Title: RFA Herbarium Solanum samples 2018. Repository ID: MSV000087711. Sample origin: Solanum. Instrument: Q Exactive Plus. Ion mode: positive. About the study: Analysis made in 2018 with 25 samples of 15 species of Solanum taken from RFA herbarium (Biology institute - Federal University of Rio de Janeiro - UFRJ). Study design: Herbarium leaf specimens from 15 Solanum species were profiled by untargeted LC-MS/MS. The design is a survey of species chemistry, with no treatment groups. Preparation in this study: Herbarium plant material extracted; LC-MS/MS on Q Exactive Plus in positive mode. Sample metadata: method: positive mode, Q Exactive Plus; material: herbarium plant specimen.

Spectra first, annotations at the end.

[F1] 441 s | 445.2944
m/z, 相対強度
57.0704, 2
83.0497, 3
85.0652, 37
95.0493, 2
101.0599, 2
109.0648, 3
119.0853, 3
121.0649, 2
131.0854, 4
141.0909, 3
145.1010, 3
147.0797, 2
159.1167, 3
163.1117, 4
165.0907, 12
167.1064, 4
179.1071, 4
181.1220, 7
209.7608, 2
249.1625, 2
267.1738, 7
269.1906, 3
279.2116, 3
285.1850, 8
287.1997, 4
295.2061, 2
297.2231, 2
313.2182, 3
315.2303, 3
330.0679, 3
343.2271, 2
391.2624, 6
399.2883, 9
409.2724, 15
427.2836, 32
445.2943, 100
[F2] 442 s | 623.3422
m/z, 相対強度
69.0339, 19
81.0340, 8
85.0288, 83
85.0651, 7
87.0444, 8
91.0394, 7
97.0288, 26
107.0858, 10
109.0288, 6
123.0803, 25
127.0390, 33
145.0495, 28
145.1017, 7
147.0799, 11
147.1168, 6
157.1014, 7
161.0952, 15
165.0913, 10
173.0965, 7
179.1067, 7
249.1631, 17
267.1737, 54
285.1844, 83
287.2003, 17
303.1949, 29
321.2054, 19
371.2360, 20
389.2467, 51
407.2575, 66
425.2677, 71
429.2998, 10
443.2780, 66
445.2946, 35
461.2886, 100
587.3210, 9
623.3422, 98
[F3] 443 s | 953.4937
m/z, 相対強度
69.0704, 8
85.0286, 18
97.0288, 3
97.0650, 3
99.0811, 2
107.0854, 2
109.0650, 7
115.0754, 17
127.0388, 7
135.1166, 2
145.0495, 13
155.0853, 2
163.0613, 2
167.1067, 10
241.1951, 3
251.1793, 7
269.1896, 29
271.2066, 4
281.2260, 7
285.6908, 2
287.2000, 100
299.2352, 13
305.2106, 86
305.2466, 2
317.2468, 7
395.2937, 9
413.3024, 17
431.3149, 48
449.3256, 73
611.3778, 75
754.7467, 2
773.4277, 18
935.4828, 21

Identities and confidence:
F1 (445.2944): The ion is C27H41O5+. May be an in-source fragment of F2.
Assigned peaks: 57.0704 = C4H9+ | 83.0497 = C5H7O+ | 85.0652 = C5H9O+ | 95.0493 = C6H7O+ | 101.0599 = C5H9O2+ | 109.0648 = C7H9O+ | 119.0853 = C9H11+ | 121.0649 = C8H9O+ | 131.0854 = C10H11+ | 141.0909 = C8H13O2+ | 145.1010 = C11H13+ | 147.0797 = C10H11O+ | 159.1167 = C12H15+ | 163.1117 = C11H15O+ | 165.0907 = C10H13O2+ | 167.1064 = C10H15O2+ | 179.1071 = C11H15O2+ | 181.1220 = C11H17O2+ | 267.1738 = C19H23O+ (C8H18O4 lost) | 269.1906 = C19H25O+ (C8H16O4 lost) | 285.1850 = C19H25O2+ (C8H16O3 lost) | 287.1997 = C19H27O2+ (C8H14O3 lost) | 295.2061 = C21H27O+ (C6H14O4 lost) | 343.2271 = C22H31O3+ (C5H10O2 lost) | 391.2624 = C27H35O2+ (3 H2O lost) | 399.2883 = C26H39O3+ (CH2O2 lost) | 409.2724 = C27H37O3+ (2 H2O lost) | 427.2836 = C27H39O4+ (H2O lost) | 445.2943 = precursor
F2 (623.3422): Likely formula C33H50O11 ([M+H]+, ion C33H51O11+). Estimated probability 0.82.
Assigned peaks: 69.0339 = C4H5O+ | 81.0340 = C5H5O+ | 85.0288 = C4H5O2+ | 85.0651 = C5H9O+ | 87.0444 = C4H7O2+ | 91.0394 = C3H7O3+ | 97.0288 = C5H5O2+ | 107.0858 = C8H11+ | 109.0288 = C6H5O2+ | 123.0803 = C8H11O+ | 127.0390 = C6H7O3+ | 145.0495 = C6H9O4+ | 145.1017 = C11H13+ | 147.0799 = C10H11O+ | 147.1168 = C11H15+ | 157.1014 = C12H13+ | 161.0952 = C11H13O+ | 165.0913 = C10H13O2+ | 173.0965 = C12H13O+ | 179.1067 = C11H15O2+ | 249.1631 = C19H21+ | 267.1737 = C19H23O+ | 285.1844 = C19H25O2+ | 287.2003 = C19H27O2+ | 303.1949 = C19H27O3+ | 321.2054 = C19H29O4+ | 425.2677 = C27H37O4+ (C6H14O7 lost) | 429.2998 = C27H41O4+ (C6H10O7 lost) | 443.2780 = C27H39O5+ (C6H12O6 lost) | 445.2946 = C27H41O5+ (C6H10O6 lost) | 461.2886 = C27H41O6+ (C6H10O5 lost) | 587.3210 = C33H47O9+ (2 H2O lost) | 623.3422 = precursor
F3 (953.4937): Likely formula C45H76O21 ([M+H]+, ion C45H77O21+).
Ranked candidates for C45H76O21 [M+H]+: CC(CCC1(O)OC2CC3C4CCC5(O)CC(OC6OC(CO)C(OC7OC(CO)C(O)C(O)C7O)C(O)C6O)C(O)CC5(C)C4CCC3(C)C2C1C)COC1OC(CO)C(O)C(O)C1O (18%) | CC(CCC1(O)OC2CC3C4CCC5CC(O)C(O)CC5(C)C4CC(OC4OC(CO)C(O)C(OC5OC(CO)C(O)C(O)C5O)C4O)C3(C)C2C1C)COC1OC(CO)C(O)C(O)C1O (16%) | not listed (66%)
Assigned peaks: 69.0704 = C5H9+ | 85.0286 = C4H5O2+ | 109.0650 = C7H9O+ | 115.0754 = C6H11O2+ | 127.0388 = C6H7O3+ | 145.0495 = C6H9O4+ | 167.1067 = C10H15O2+ | 251.1793 = C19H23+ | 269.1896 = C19H25O+ | 281.2260 = C21H29+ | 287.2000 = C19H27O2+ | 305.2106 = C19H29O3+ | 317.2468 = C21H33O2+ | 395.2937 = C27H39O2+ | 431.3149 = C27H43O4+ | 449.3256 = C27H45O5+ | 611.3778 = C33H55O10+ | 935.4828 = C45H75O20+ (H2O lost)
